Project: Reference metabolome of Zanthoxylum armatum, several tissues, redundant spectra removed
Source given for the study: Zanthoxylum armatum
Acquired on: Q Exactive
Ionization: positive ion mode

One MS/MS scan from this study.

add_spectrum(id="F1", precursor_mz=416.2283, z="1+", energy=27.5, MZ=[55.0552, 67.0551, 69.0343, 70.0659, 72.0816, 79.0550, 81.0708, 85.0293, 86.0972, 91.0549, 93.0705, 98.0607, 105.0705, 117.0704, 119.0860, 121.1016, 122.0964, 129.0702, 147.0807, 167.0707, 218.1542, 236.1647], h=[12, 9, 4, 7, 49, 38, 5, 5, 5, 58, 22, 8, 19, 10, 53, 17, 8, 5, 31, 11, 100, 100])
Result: The ion is C20H34NO8+.
Peak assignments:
236.1647 C14H22NO2+
218.1542 C14H20NO+
167.0707 C9H11O3+
147.0807 C10H11O+
129.0702 C10H9+
122.0964 C8H12N+
121.1016 C9H13+
119.0860 C9H11+
117.0704 C9H9+
105.0705 C8H9+
98.0607 C5H8NO+
93.0705 C7H9+
91.0549 C7H7+
86.0972 C5H12N+
85.0293 C4H5O2+
81.0708 C6H9+
79.0550 C6H7+
72.0816 C4H10N+
70.0659 C4H8N+
69.0343 C4H5O+
67.0551 C5H7+
55.0552 C4H7+
